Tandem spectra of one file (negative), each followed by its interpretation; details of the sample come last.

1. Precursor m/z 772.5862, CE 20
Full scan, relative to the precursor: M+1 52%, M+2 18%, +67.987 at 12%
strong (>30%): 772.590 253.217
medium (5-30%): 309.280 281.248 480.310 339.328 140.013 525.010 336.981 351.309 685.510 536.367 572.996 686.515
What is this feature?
Lipid: PE 38:1 (C43H84NO8P, [M-H]-). Only the total of carbons and double bonds is known. RT = 904 s.
Assigned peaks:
- 253.217 C16H29O2-
- 281.248 C18H33O2-
- 480.310 C23H47NO7P-
- 772.590 precursor

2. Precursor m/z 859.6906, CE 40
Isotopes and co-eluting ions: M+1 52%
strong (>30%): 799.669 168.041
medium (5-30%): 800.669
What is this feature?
SM 42:1;O2, C47H95N2O6P, [M+HCOO]-; sphingomyelin by its class-specific fragments. RT = 969 s.
Assigned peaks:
- 799.669 C46H92N2O6P-

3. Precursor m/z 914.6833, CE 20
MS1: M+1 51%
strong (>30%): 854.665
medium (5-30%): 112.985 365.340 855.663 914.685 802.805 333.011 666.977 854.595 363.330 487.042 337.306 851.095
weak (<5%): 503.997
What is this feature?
[M+HCOO]- of PC 42:2, C50H96NO8P (rule-based lipid annotation). Only the total of carbons and double bonds is known. RT = 970 s.
Assigned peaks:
- 365.340 C24H45O2-
- 854.665 C49H93NO8P-
- 914.685 precursor

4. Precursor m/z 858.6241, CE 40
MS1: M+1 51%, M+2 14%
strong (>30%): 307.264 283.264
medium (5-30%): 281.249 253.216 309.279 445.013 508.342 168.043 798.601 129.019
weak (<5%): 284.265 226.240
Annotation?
Level 3: PC 18:0_20:2 | C46H88NO8P | [M+HCOO]-. Chain lengths come from the fragments; sn-positions and double-bond positions are open. RT = 877 s.
Assigned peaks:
- 129.019 C5H5O4-
- 168.043 C4H11NO4P-
- 253.216 C16H29O2-
- 283.264 C18H35O2-
- 307.264 C20H35O2-
- 309.279 C20H37O2-
- 798.601 C45H85NO8P-

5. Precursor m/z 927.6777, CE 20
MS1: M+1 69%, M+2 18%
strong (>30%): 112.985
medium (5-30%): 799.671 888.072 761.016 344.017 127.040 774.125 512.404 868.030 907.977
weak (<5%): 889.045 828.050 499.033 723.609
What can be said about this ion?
Composition C49H97N2NaO10P-; not identified further. This ion alone may not settle the call. RT = 973 s.
Assigned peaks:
- 112.985 C2H2NaO4-

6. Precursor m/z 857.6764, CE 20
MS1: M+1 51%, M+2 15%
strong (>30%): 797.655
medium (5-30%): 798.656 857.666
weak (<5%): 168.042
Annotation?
Lipid: SM 42:2;O2 (C47H93N2O6P, [M+HCOO]-). Sum composition; the individual chains are not resolved. RT = 917 s

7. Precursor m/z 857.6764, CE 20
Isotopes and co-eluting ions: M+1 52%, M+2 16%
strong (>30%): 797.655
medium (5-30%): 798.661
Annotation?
Level 3: SM 42:2;O2 | C47H93N2O6P | [M+HCOO]-. Sum composition; the individual chains are not resolved. RT = 930 s

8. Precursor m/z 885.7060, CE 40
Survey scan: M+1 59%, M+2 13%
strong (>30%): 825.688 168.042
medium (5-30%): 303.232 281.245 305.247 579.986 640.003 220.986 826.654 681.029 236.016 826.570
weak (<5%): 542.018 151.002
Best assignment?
Level 3: SM 44:2;O2 | C49H97N2O6P | [M+HCOO]-. Only the total of carbons and double bonds is known. RT = 971 s.
Assigned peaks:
- 168.042 C4H11NO4P-
- 220.986 C6H6O7P-
- 303.232 C20H31O2-
- 305.247 C20H33O2-

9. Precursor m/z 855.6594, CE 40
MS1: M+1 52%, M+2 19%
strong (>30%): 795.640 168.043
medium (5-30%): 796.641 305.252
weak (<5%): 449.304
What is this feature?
Lipid: SM 42:3;O2 (C47H91N2O6P, [M+HCOO]-). Only the total of carbons and double bonds is known. RT = 873 s.
Assigned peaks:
- 168.043 C4H11NO4P-

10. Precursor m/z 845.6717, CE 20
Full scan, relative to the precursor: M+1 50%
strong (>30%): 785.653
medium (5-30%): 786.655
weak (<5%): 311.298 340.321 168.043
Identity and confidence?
[M+HCOO]- of SM 41:1;O2, C46H93N2O6P (rule-based lipid annotation). Sum composition; the individual chains are not resolved. RT = 953 s.
Assigned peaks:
- 340.321 C21H42NO2-
- 785.653 C45H90N2O6P-

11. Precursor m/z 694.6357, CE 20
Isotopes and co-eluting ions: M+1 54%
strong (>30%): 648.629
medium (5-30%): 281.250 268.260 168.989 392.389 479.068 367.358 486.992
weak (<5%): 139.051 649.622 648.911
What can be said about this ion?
Composition C43H84NO5-; not identified further. RT = 967 s.
Assigned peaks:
- 367.358 C24H47O2-
- 392.389 C26H50NO-
- 648.629 C42H82NO3-

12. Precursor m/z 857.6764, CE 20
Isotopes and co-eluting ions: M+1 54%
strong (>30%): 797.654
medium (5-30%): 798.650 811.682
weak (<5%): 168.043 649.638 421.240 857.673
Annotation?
sphingomyelin; SM 42:2;O2; C47H93N2O6P; [M+HCOO]-. Sum composition; the individual chains are not resolved. RT = 942 s.
Assigned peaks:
- 168.043 C4H11NO4P-
- 797.654 C46H90N2O6P-
- 857.673 precursor

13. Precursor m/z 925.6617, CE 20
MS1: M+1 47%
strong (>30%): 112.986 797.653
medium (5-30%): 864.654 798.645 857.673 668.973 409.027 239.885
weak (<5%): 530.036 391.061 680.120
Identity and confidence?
Composition C49H95N2NaO10P-; not identified further. This ion alone may not settle the call. RT = 909 s.
Assigned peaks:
- 112.986 C2H2NaO4-
- 797.653 C46H90N2O6P-

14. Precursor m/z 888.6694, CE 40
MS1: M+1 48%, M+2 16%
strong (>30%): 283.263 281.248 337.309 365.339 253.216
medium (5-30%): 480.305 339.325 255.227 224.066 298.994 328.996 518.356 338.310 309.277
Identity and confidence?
Level 3: PC 40:1 | C48H94NO8P | [M+HCOO]-. RT = 971 s.
Assigned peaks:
- 253.216 C16H29O2-
- 281.248 C18H33O2-
- 283.263 C18H35O2-
- 337.309 C22H41O2-
- 339.325 C22H43O2-

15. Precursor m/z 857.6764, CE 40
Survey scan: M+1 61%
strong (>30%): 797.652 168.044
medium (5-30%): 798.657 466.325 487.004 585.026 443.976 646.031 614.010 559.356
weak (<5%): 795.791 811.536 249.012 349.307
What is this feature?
SM 42:2;O2, C47H93N2O6P, [M+HCOO]-; sphingomyelin by its class-specific fragments. Sum composition; the individual chains are not resolved. RT = 955 s.
Assigned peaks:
- 797.652 C46H90N2O6P-

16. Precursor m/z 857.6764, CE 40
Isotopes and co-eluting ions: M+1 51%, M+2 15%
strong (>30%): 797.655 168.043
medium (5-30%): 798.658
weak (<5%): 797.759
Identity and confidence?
sphingomyelin; SM 42:2;O2; C47H93N2O6P; [M+HCOO]-. Sum composition; the individual chains are not resolved. RT = 917 s.
Assigned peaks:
- 168.043 C4H11NO4P-
- 797.655 C46H90N2O6P-

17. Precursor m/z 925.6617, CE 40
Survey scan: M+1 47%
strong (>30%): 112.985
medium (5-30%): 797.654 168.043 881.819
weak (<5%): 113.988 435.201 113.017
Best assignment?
Composition C49H95N2NaO10P-; not identified further. This ion alone may not settle the call. RT = 909 s.
Assigned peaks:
- 112.985 C2H2NaO4-
- 797.654 C46H90N2O6P-

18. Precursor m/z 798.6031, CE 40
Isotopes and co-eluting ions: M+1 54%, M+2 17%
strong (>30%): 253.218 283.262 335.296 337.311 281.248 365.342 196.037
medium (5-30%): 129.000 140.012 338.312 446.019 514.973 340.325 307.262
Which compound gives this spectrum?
Lipid: PE 40:2 (C45H86NO8P, [M-H]-). RT = 905 s.
Assigned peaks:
- 140.012 C2H7NO4P-
- 196.037 C5H11NO5P-
- 281.248 C18H33O2-
- 283.262 C18H35O2-
- 335.296 C22H39O2-
- 337.311 C22H41O2-
- 365.342 C24H45O2-

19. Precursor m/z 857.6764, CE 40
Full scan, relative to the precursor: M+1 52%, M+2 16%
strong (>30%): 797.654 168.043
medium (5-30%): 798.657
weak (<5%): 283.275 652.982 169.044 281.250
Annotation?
sphingomyelin; SM 42:2;O2; C47H93N2O6P; [M+HCOO]-. Sum composition; the individual chains are not resolved. RT = 930 s.
Assigned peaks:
- 168.043 C4H11NO4P-
- 283.275 C17H35N2O-
- 797.654 C46H90N2O6P-

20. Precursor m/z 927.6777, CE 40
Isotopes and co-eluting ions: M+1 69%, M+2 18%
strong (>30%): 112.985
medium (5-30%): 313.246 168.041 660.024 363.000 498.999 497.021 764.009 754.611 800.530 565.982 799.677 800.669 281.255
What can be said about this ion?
Composition C49H97N2NaO10P-; not identified further. This ion alone may not settle the call. RT = 973 s.
Assigned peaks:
- 112.985 C2H2NaO4-
- 313.246 C15H34N2NaO3-
- 754.611 C44H85NO6P-

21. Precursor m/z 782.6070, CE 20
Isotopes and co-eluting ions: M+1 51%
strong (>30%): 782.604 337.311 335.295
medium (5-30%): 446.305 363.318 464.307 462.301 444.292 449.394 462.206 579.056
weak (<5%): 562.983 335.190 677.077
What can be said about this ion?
Composition C45H85NO7P-; not identified further. Class: Glycerophospholipids. RT = 927 s.
Assigned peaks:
- 335.295 C22H39O2-
- 337.311 C22H41O2-
- 782.604 precursor

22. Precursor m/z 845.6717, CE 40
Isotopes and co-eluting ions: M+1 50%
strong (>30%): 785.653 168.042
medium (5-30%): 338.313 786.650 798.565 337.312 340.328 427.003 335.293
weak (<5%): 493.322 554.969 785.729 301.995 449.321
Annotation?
Lipid: SM 41:1;O2 (C46H93N2O6P, [M+HCOO]-). Only the total of carbons and double bonds is known. RT = 953 s.
Assigned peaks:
- 168.042 C4H11NO4P-
- 785.653 C45H90N2O6P-

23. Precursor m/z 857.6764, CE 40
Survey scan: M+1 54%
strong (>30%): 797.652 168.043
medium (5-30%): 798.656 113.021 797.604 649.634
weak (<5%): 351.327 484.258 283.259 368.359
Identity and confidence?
Level 3: SM 42:2;O2 | C47H93N2O6P | [M+HCOO]-. RT = 942 s.
Assigned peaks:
- 168.043 C4H11NO4P-
- 351.327 C23H43O2-
- 797.604 C46H86O8P-
- 797.652 C46H90N2O6P-

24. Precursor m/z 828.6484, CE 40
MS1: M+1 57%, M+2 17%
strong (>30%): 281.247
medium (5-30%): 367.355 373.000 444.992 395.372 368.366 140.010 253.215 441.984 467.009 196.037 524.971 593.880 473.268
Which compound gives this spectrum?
[M-H]- of PE 18:1_24:0, C47H92NO8P (rule-based lipid annotation). RT = 981 s.
Assigned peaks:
- 196.037 C5H11NO5P-
- 281.247 C18H33O2-

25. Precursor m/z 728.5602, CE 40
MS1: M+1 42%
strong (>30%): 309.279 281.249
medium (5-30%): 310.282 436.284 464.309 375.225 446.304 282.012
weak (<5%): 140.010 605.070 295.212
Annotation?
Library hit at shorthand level: PE O-36:2 | C41H80NO7P | [M-H]-. Only the total of carbons and double bonds is known. Compound class: ether phosphatidylethanolamine. RT = 886 s.
Assigned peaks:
- 309.279 C20H37O2-
- 446.304 C23H45NO5P-

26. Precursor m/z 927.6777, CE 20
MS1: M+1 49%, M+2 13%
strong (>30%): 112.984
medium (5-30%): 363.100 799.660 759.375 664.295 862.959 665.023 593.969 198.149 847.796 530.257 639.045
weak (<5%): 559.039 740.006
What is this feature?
Composition C49H97N2NaO10P-; not identified further. This ion alone may not settle the call. RT = 961 s.
Assigned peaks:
- 112.984 C2H2NaO4-
- 198.149 C11H20NO2-

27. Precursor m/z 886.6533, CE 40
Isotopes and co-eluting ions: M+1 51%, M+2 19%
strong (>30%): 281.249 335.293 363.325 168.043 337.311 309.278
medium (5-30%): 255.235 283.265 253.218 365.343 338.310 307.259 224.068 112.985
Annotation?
[M+HCOO]- of PC 40:2, C48H92NO8P. RT = 919 s.
Assigned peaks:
- 168.043 C4H11NO4P-
- 224.068 C7H15NO5P-
- 281.249 C18H33O2-
- 337.311 C22H41O2-
- 363.325 C24H43O2-

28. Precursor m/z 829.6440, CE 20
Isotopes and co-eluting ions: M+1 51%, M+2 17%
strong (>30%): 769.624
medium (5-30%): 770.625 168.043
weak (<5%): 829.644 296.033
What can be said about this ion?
Lipid: SM 40:2;O2 (C45H89N2O6P, [M+HCOO]-). Sum composition; the individual chains are not resolved. RT = 871 s.
Assigned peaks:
- 168.043 C4H11NO4P-
- 829.644 precursor

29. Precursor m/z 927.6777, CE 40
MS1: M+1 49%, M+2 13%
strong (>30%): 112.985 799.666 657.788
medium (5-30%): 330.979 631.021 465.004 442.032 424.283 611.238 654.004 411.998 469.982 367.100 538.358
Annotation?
Composition C49H97N2NaO10P-; not identified further. This ion alone may not settle the call. RT = 961 s.
Assigned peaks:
- 112.985 C2H2NaO4-

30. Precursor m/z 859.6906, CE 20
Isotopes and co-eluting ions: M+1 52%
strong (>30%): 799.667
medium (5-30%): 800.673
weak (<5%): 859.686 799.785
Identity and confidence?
[M+HCOO]- of SM 42:1;O2, C47H95N2O6P (rule-based lipid annotation). RT = 969 s.
Assigned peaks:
- 799.667 C46H92N2O6P-
- 859.686 precursor

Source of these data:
Acquired on: Agilent 6560 Ion Mobility
Run type: pooled QC
Method: negative mode, DDA, reversed phase lipidomics
Sample metadata: material: Kidney; chromatography: Reversed phase; Thermo Hypersil GOLD aQ (100 x 2.1mm,1.9um)
Project: Hypertonic stress promotes intracellular lipid accumulation via glutamine anaplerosis
